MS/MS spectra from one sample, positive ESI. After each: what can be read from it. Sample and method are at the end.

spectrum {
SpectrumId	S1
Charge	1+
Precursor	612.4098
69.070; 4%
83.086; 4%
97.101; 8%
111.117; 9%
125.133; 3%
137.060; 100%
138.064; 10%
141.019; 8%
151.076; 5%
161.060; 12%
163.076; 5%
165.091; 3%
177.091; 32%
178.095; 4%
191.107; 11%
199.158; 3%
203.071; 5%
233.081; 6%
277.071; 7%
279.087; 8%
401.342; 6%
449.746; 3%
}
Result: The ion is C31H59NNaO9+. Another ion of the same compound would help confirm this. Eluted at 344 s.

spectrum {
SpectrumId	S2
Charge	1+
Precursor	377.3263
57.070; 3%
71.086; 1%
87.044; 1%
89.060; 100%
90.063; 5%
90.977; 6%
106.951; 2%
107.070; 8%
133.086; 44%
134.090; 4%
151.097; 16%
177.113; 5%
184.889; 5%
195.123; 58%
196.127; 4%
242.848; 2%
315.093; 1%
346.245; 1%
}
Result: Fragments: 195.123 C8H19O5+, 151.097 C6H15O4+, 107.070 C4H11O3+. Ion C21H45O5+, likely [M+H]+ of C21H44O5; structure open. Eluted at 378 s.
Possible structures for C21H44O5 [M+H]+ (probability): 2-[2-[2-(2-tridecoxyethoxy)ethoxy]ethoxy]ethanol, CCCCCCCCCCCCCOCCOCCOCCOCCO: 0.46; 2-[2-[2-[2-(11-methyldodecoxy)ethoxy]ethoxy]ethoxy]ethanol, CC(C)CCCCCCCCCCOCCOCCOCCOCCO: 0.03; something else: 0.51

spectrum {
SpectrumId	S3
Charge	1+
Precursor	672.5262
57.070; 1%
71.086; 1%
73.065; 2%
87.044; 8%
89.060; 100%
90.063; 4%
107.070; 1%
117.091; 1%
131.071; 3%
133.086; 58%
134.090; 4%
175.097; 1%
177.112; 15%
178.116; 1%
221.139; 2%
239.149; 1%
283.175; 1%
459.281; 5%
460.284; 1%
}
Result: Main product ions: 177.112 C8H17O4+, 133.086 C6H13O3+, 89.060 C4H9O2+. Ion C34H74NO11+, likely [M+NH4]+ of C34H70O11; structure open. Eluted at 387 s.
Possible structures for C34H70O11 [M+NH4]+ (probability): CCCCCCCCCCCCCCOCCOCCOCCOCCOCCOCCOCCOCCOCCOCCO: 0.28; CCCCCCCCCCCCC(C)OCCOCCOCCOCCOCCOCCOCCOCCOCCOCCO (in silico): 0.05; something else: 0.67

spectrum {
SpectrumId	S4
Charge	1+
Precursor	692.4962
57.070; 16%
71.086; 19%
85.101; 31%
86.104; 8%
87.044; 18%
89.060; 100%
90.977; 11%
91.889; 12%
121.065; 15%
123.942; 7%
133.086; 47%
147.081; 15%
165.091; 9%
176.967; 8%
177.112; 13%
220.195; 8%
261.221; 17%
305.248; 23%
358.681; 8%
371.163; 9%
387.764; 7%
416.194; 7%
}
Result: Assigned ions: 133.086 C6H13O3+, 89.060 C4H9O2+. Ion C36H70NO11+, likely [M+NH4]+ of C36H66O11; structure open. Eluted at 356 s.
Possible structures for C36H66O11 [M+NH4]+ (probability): CCCCCCCCCCc1ccc(OCCOCCOCCOCCOCCOCCOCCOCCOCCOCCO)cc1 (in silico): 0.11; CCCCCCCCCCc1ccccc1OCCOCCOCCOCCOCCOCCOCCOCCOCCOCCO: 0.07; something else: 0.82

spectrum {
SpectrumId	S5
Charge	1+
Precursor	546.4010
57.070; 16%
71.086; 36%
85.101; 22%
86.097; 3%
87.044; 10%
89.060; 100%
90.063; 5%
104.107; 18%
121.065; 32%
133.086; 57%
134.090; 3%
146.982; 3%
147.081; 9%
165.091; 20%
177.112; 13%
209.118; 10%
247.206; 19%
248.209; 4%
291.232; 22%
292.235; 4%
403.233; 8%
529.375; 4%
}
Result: Assigned ions: 291.232 C19H31O2+, 247.206 C17H27O+, 165.091 C10H13O2+, 121.065 C8H9O+, 85.101 C6H13+, 71.086 C5H11+. The ion is C29H56NO8+. Eluted at 349 s.

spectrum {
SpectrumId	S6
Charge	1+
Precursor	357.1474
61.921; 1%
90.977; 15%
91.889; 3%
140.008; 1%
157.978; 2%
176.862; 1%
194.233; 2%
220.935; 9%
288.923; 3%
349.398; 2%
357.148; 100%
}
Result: Unknown. Eluted at 337 s.

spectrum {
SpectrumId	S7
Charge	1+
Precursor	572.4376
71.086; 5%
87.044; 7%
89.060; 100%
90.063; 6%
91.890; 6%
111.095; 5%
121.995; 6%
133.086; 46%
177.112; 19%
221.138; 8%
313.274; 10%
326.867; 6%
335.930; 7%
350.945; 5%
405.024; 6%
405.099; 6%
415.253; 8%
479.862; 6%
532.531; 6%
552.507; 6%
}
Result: Ion C28H62NO10+, likely [M+NH4]+ of C28H58O10; structure open. Likely class: Organooxygen compounds. Eluted at 314 s.
Possible structures for C28H58O10 [M+NH4]+ (probability): CCCCCCCCCCOCCOCCOCCOCCOCCOCCOCCOCCOCCO: 0.13; CCCCCCC(CCC)OCCOCCOCCOCCOCCOCCOCCOCCOCCO: 0.05; CCCCCCCCC(C)OCCOCCOCCOCCOCCOCCOCCOCCOCCO (in silico): 0.04; something else: 0.78

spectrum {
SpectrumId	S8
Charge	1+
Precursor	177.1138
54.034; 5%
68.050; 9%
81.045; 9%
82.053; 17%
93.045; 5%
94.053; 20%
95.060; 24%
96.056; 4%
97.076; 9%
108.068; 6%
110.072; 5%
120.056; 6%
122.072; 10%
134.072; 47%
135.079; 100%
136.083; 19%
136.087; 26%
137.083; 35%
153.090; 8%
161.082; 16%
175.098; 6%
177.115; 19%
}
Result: The ion is C9H13N4+. Another ion of the same compound would help confirm this. Eluted at 477 s.

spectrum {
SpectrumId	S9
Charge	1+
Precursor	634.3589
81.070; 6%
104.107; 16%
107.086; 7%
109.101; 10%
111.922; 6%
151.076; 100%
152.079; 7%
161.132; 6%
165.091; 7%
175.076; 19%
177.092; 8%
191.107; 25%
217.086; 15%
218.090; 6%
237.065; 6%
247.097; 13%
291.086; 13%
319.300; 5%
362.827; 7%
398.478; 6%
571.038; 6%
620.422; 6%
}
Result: Ion C34H52NO10+, likely [M+NH4]+ of C34H48O10; structure open. Eluted at 317 s.

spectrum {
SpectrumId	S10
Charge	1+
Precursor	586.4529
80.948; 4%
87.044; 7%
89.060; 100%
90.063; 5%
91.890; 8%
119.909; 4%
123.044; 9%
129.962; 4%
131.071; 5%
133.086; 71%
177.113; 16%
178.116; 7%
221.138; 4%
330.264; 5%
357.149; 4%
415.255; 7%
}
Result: Assigned ions: 177.113 C8H17O4+, 133.086 C6H13O3+, 89.060 C4H9O2+. Ion C29H64NO10+, likely [M+NH4]+ of C29H60O10; structure open. Likely class: Organooxygen compounds. Eluted at 333 s.
Possible structures for C29H60O10 [M+NH4]+ (probability): CCCCCCCCCCCOCCOCCOCCOCCOCCOCCOCCOCCOCCO: 0.17; CCCCCCCCCC(C)OCCOCCOCCOCCOCCOCCOCCOCCOCCO (in silico): 0.05; something else: 0.78

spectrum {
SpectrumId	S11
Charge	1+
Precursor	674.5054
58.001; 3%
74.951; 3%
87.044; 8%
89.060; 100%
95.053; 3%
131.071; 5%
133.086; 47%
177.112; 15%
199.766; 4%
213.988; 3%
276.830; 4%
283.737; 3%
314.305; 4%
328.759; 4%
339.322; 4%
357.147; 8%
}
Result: Fragments: 177.112 C8H17O4+, 133.086 C6H13O3+, 131.071 C6H11O3+, 89.060 C4H9O2+, 87.044 C4H7O2+. Ion C33H72NO12+, likely [M+NH4]+ of C33H68O12; structure open. Eluted at 331 s.
Possible structures for C33H68O12 [M+NH4]+ (probability): CCCCCCCCCCCOCCOCCOCCOCCOCCOCCOCCOCCOCCOCCOCCO: 0.26; CCCCCCCCCC(C)OCCOCCOCCOCCOCCOCCOCCOCCOCCOCCOCCO (in silico): 0.04; something else: 0.70

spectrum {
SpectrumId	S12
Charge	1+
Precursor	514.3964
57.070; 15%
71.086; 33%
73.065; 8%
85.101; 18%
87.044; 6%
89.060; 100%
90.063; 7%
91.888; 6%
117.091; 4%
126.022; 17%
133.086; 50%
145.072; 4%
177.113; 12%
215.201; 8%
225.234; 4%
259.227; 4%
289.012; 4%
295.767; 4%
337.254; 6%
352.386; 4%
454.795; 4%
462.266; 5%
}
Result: Fragment formulas: 133.086 C6H13O3+, 89.060 C4H9O2+. Ion C25H56NO9+, likely [M+NH4]+ of C25H52O9; structure open. Eluted at 302 s.
Possible structures for C25H52O9 [M+NH4]+ (probability): CCCCCCCCCOCCOCCOCCOCCOCCOCCOCCOCCO: 0.46; CC(C)CCCCCCOCCOCCOCCOCCOCCOCCOCCOCCO (in silico): 0.03; something else: 0.51

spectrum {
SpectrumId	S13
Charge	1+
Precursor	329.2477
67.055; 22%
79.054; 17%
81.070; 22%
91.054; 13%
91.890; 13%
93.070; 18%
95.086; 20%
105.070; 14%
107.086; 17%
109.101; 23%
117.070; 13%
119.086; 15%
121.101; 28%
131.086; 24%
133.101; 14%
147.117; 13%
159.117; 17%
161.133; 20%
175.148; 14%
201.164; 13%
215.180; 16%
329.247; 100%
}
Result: Peaks explained: 131.086 C10H11+, 121.101 C9H13+, 109.101 C8H13+. The ion is C22H33O2+. Eluted at 391 s.

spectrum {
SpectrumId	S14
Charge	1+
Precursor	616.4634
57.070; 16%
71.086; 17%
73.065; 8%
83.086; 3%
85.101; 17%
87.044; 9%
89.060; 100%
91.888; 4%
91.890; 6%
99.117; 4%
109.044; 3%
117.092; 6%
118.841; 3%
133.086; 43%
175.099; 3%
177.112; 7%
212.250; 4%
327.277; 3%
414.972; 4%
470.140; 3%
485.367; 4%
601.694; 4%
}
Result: Main product ions: 133.086 C6H13O3+, 89.060 C4H9O2+, 71.086 C5H11+. Ion C30H66NO11+, likely [M+NH4]+ of C30H62O11; structure open. Eluted at 319 s.
Possible structures for C30H62O11 [M+NH4]+ (probability): CCCCCCCCCCOCCOCCOCCOCCOCCOCCOCCOCCOCCOCCO: 0.46; something else: 0.54

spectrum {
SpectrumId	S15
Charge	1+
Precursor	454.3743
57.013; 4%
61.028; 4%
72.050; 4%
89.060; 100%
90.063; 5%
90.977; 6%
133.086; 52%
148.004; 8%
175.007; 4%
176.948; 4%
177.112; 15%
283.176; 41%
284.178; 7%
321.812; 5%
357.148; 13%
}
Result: Fragments: 283.176 C12H27O7+, 177.112 C8H17O4+, 133.086 C6H13O3+, 89.060 C4H9O2+. Ion C23H52NO7+, likely [M+NH4]+ of C23H48O7; structure open. Eluted at 337 s.
Possible structures for C23H48O7 [M+NH4]+ (probability): CCCCCCCCCCCOCCOCCOCCOCCOCCOCCO: 0.13; CCCCCCCCCC(C)OCCOCCOCCOCCOCCOCCO (in silico): 0.11; CCCCCCC(CCCC)OCCOCCOCCOCCOCCOCCO: 0.03; CCCCCCCCC(CC)OCCOCCOCCOCCOCCOCCO (in silico): 0.03; something else: 0.70

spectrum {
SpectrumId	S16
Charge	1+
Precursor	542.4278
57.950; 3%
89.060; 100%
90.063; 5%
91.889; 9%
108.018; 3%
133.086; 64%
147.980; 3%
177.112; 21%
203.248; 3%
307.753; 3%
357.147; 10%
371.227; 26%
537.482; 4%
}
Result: Fragments: 177.112 C8H17O4+, 133.086 C6H13O3+, 89.060 C4H9O2+. Ion C27H60NO9+, likely [M+NH4]+ of C27H56O9; structure open. Eluted at 334 s.
Possible structures for C27H56O9 [M+NH4]+ (probability): CCCCCCCCCCCOCCOCCOCCOCCOCCOCCOCCOCCO: 0.18; CCCCCCCCCC(C)OCCOCCOCCOCCOCCOCCOCCOCCO (in silico): 0.10; CCCCCCCCC(CC)OCCOCCOCCOCCOCCOCCOCCOCCO (in silico): 0.04; something else: 0.68

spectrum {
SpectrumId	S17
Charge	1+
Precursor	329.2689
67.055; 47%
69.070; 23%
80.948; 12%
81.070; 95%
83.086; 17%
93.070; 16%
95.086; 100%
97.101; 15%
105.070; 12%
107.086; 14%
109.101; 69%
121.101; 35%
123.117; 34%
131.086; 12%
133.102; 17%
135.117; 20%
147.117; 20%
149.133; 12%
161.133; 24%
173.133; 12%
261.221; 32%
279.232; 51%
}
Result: Peaks explained: 279.232 C18H31O2+, 109.101 C8H13+, 95.086 C7H11+, 81.070 C6H9+. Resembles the [M+H]+ spectrum of FA 18:1;O2 (m/z 315.2530); the precursor differs by +CH2. (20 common, 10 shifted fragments) Formula C19H36O4, [M+H]+. The formula is firmer than the structure. Eluted at 320 s.

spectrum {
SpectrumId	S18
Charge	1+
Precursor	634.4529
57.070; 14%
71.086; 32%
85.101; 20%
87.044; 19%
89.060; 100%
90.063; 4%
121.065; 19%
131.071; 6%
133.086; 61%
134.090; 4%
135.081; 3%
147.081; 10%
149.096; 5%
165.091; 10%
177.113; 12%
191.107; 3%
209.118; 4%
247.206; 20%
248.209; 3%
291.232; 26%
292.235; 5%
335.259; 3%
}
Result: Fragments: 291.232 C19H31O2+, 247.206 C17H27O+, 133.086 C6H13O3+, 89.060 C4H9O2+, 85.101 C6H13+, 71.086 C5H11+. C33H60O10, seen as [M+NH4]+. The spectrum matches Nonoxynol-9, CCCCCCCCCc1ccc(OCCOCCOCCOCCOCCOCCOCCOCCOCCO)cc1 (MSI level 2). Eluted at 347 s.

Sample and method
Organism: Mus musculus
Mass spectrometer: Q Exactive
Preparation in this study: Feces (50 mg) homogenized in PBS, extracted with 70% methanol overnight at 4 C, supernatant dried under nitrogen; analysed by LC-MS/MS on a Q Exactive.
Sample: treatment: mono-colonized with Bacteroides thetatiotaomicron; material: feces
Title: Mono-Colonized GF Reporter Mice
Repository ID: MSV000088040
